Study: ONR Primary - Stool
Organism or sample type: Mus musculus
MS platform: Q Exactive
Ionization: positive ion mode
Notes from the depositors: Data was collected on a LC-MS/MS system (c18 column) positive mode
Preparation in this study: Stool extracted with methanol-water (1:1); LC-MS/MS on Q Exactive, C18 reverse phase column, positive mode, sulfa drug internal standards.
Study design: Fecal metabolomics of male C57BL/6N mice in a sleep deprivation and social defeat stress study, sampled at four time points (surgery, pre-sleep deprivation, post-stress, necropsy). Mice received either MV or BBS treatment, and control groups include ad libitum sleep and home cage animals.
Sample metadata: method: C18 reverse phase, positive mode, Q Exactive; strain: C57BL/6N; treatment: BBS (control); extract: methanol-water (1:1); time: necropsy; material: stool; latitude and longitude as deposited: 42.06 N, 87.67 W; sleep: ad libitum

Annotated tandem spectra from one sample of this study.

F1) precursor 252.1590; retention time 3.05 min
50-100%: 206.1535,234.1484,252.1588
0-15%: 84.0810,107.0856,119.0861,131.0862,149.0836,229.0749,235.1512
Ion formula C14H22NO3+; adduct and structure open. Confidence 1.00.
Annotated peaks: 107.0856: C8H11+; 119.0861: C9H11+; 131.0862: C10H11+; 206.1535: C13H20NO+; 234.1484: C14H20NO2+; 252.1588: C14H22NO3+ (precursor)

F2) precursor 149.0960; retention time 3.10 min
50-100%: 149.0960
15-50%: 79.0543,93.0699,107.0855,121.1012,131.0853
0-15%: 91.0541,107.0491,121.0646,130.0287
Ion formula C10H13O+; adduct and structure open. Confidence 1.00.
Annotated peaks: 79.0543: C6H7+; 91.0541: C7H7+; 93.0699: C7H9+; 107.0491: C7H7O+; 107.0855: C8H11+; 121.0646: C8H9O+; 121.1012: C9H13+; 131.0853: C10H11+; 149.0960: C10H13O+ (precursor)

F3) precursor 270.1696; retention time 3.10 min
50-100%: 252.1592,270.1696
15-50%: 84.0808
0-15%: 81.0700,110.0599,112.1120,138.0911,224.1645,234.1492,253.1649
Ion formula C14H24NO4+; adduct and structure open. Confidence 1.00.
Ranked candidates for C14H23NO4 [M+H]+: 0.14 O=C(O)CCCCCCCC(=O)C=CC=NCCO; 0.03 CCCCCCCC(O)=C1C(=O)C(CCO)N=C1O (in silico); 0.83 none of these
Annotated peaks: 81.0700: C6H9+; 84.0808: C5H10N+; 110.0599: C6H8NO+; 112.1120: C7H14N+; 138.0911: C8H12NO+; 224.1645: C13H22NO2+; 234.1492: C14H20NO2+; 252.1592: C14H22NO3+; 270.1696: C14H24NO4+ (precursor)

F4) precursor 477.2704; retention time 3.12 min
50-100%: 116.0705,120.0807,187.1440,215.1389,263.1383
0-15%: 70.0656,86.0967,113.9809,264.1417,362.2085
Ion C24H37N4O6+, likely [M+H]+ of C24H36N4O6; structure open. Class: Polypeptides. Confidence 0.98.
Ranked candidates for C24H36N4O6 [M+H]+: 0.19 CCC(C)C(NC(=O)C(N)C(C)O)C(=O)NC(Cc1ccccc1)C(=O)N1CCCC1C(=O)O (in silico); 0.03 CC(C)CC(NC(=O)C(N)C(C)O)C(=O)NC(Cc1ccccc1)C(=O)N1CCCC1C(=O)O (in silico); 0.78 none of these
Annotated peaks: 70.0656: C4H8N+; 86.0967: C5H12N+; 116.0705: C5H10NO2+; 120.0807: C8H10N+; 187.1440: C9H19N2O2+; 215.1389: C10H19N2O3+; 263.1383: C14H19N2O3+

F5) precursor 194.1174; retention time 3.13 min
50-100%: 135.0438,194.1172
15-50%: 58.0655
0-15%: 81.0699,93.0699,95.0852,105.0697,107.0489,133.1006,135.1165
Ion formula C11H16NO2+; adduct and structure open. Confidence 1.00.
Ranked candidates for C11H16NO2 [M]+: 0.30 (4-carboxyphenyl)methyl-trimethylazanium, C[N+](C)(C)Cc1ccc(C(=O)O)cc1; 0.70 none of these
Annotated peaks: 58.0655: C3H8N+; 81.0699: C6H9+; 95.0852: C7H11+; 107.0489: C7H7O+; 133.1006: C10H13+; 135.0438: C8H7O2+; 194.1172: C11H16NO2+ (precursor)

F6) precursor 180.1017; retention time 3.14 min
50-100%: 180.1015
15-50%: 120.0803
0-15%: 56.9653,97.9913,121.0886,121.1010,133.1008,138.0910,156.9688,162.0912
Ion formula C10H14NO2+; adduct and structure open. Confidence 0.99.
Annotated peaks: 120.0803: C8H10N+; 121.0886: C8H11N+•; 121.1010: C9H13+; 138.0910: C8H12NO+; 162.0912: C10H12NO+; 180.1015: C10H14NO2+ (precursor)

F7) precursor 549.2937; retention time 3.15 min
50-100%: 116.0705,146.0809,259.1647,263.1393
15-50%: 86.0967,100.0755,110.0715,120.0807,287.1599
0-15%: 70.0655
Ion formula C27H41N4O8+; adduct and structure open. Class: Carboxylic acids and derivatives. Confidence 0.98.
Annotated peaks: 70.0655: C4H8N+; 86.0967: C5H12N+; 100.0755: C5H10NO+; 110.0715: C5H8N3+; 116.0705: C5H10NO2+; 120.0807: C8H10N+; 146.0809: C6H12NO3+; 259.1647: C12H23N2O4+; 263.1393: C14H19N2O3+; 287.1599: C13H23N2O5+

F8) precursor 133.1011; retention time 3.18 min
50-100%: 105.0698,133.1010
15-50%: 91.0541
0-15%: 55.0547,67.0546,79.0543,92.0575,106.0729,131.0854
Ion formula C10H13+; adduct and structure open. Confidence 1.00.
Annotated peaks: 67.0546: C5H7+; 91.0541: C7H7+; 105.0698: C8H9+; 133.1010: C10H13+ (precursor)

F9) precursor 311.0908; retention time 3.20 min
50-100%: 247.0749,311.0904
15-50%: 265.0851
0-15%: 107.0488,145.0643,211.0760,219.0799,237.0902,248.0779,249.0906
Ion C18H15O5+, likely [M+H]+ of C18H14O5; structure open. Confidence 0.97.
Annotated peaks: 107.0488: C7H7O+; 211.0760: C14H11O2+; 219.0799: C16H11O+; 237.0902: C16H13O2+; 247.0749: C17H11O2+; 249.0906: C17H13O2+; 265.0851: C17H13O3+; 311.0904: C18H15O5+ (precursor)

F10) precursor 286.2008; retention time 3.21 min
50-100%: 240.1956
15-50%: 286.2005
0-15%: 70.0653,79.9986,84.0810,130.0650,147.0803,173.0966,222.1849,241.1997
Ion formula C15H28NO4+; adduct and structure open. Class: Carboxylic acids and derivatives. Confidence 0.98.
Annotated peaks: 84.0810: C5H10N+; 130.0650: C9H8N+; 222.1849: C14H24NO+; 240.1956: C14H26NO2+; 286.2005: C15H28NO4+ (precursor)

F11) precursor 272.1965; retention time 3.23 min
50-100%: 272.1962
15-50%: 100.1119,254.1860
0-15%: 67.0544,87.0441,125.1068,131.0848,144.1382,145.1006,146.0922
Ion formula probably C13H26N3O3+. Confidence 0.82.
Annotated peaks: 67.0544: C5H7+; 87.0441: C4H7O2+; 100.1119: C6H14N+; 125.1068: C7H13N2+; 131.0848: C10H11+; 144.1382: C8H18NO+; 145.1006: C11H13+; 146.0922: C5H12N3O2+; 254.1860: C13H24N3O2+; 272.1962: C13H26N3O3+ (precursor)

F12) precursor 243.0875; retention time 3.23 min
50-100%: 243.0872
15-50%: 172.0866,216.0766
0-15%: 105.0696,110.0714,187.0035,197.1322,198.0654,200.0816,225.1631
[M+H]+ of C12H10N4O2: lumichrome, Cc1cc2nc3[nH]c(=O)[nH]c(=O)c3nc2cc1C. Class: Pteridines and derivatives. Confidence 0.93.
Ranked candidates for C12H10N4O2 [M+H]+: 0.93 lumichrome, Cc1cc2nc3[nH]c(=O)[nH]c(=O)c3nc2cc1C; 0.07 none of these
Annotated peaks: 105.0696: C8H9+; 172.0866: C10H10N3+; 198.0654: C11H8N3O+; 200.0816: C11H10N3O+; 216.0766: C11H10N3O2+; 243.0872: C12H11N4O2+ (precursor)

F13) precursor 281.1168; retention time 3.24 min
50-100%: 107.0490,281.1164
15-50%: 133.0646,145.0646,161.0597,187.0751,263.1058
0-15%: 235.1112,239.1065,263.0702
Ion formula C18H17O3+; adduct and structure open. Confidence 1.00.
Annotated peaks: 107.0490: C7H7O+; 133.0646: C9H9O+; 145.0646: C10H9O+; 161.0597: C10H9O2+; 187.0751: C12H11O2+; 235.1112: C17H15O+; 239.1065: C16H15O2+; 263.1058: C18H15O2+; 281.1164: C18H17O3+ (precursor)

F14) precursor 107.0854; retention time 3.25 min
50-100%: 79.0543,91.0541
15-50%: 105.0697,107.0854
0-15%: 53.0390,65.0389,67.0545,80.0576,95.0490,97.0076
Ion formula C8H11+; adduct and structure open. Confidence 1.00.
Annotated peaks: 53.0390: C4H5+; 65.0389: C5H5+; 67.0545: C5H7+; 79.0543: C6H7+; 91.0541: C7H7+; 107.0854: C8H11+ (precursor)

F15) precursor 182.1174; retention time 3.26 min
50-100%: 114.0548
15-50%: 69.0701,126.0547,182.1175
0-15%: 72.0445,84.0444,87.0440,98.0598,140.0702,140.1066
Ion formula C10H16NO2+; adduct and structure open. Confidence 0.90.
Annotated peaks: 69.0701: C5H9+; 72.0445: C3H6NO+; 84.0444: C4H6NO+; 87.0440: C4H7O2+; 98.0598: C5H8NO+; 114.0548: C5H8NO2+; 126.0547: C6H8NO2+; 140.0702: C7H10NO2+; 140.1066: C8H14NO+; 182.1175: C10H16NO2+ (precursor)

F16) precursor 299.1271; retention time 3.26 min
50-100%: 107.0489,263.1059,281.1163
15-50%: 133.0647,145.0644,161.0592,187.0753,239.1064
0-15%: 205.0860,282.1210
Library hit: Enterolactone; C18H18O4; [M+H]+; O=C1OCC(Cc2cccc(O)c2)C1Cc1cccc(O)c1. Class: Lignans, neolignans and related compounds > Furanoid lignans.
Annotated peaks: 107.0489: C7H7O+ from *Cc1cccc(O)c1; 133.0647: C9H9O+; 145.0644: C10H9O+; 161.0592: C10H9O2+; 187.0753: C12H11O2+; 205.0860: C12H13O3+; 239.1064: C16H15O2+; 263.1059: C18H15O2+; 281.1163: C18H17O3+

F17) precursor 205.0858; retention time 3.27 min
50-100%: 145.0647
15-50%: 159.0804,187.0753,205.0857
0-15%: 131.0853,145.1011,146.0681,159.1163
Ion formula C12H13O3+; adduct and structure open. Confidence 1.00.
Annotated peaks: 145.0647: C10H9O+; 159.0804: C11H11O+; 187.0753: C12H11O2+; 205.0857: C12H13O3+ (precursor)

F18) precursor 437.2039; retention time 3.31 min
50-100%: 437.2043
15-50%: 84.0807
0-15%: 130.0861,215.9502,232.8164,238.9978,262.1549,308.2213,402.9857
Ion C23H30N2NaO5+, likely [M+Na]+ of C23H30N2O5; structure open. Class: Phenols. This ion alone may not settle the call. Confidence 0.93.
Annotated peaks: 84.0807: C5H10N+; 130.0861: C6H12NO2+; 262.1549: C16H22O3+•; 437.2043: C23H30N2NaO5+ (precursor)

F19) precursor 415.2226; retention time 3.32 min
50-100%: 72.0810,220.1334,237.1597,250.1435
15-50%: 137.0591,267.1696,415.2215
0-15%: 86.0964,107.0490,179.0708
Ion C23H31N2O5+, likely [M+H]+ of C23H30N2O5; structure open. Class: Phenols. Confidence 0.99.
Ranked candidates for C23H30N2O5 [M+H]+: 0.21 COc1cc(CCC(=O)NCCCCNC(=O)CCc2ccc(O)cc2)ccc1O (in silico); 0.79 none of these
Annotated peaks: 72.0810: C4H10N+; 86.0964: C5H12N+; 107.0490: C7H7O+; 137.0591: C8H9O2+; 179.0708: C10H11O3+; 220.1334: C13H18NO2+; 237.1597: C13H21N2O2+; 250.1435: C14H20NO3+; 267.1696: C14H23N2O3+; 415.2215: C23H31N2O5+ (precursor)

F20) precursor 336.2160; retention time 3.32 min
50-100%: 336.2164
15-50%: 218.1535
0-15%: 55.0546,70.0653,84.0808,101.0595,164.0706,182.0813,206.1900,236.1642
Ion formula C19H30NO4+; adduct and structure open. Confidence 0.99.
Annotated peaks: 55.0546: C4H7+; 70.0653: C4H8N+; 84.0808: C5H10N+; 101.0595: C5H9O2+; 164.0706: C9H10NO2+; 182.0813: C9H12NO3+; 206.1900: C14H24N+; 218.1535: C14H20NO+; 236.1642: C14H22NO2+; 336.2164: C19H30NO4+ (precursor)
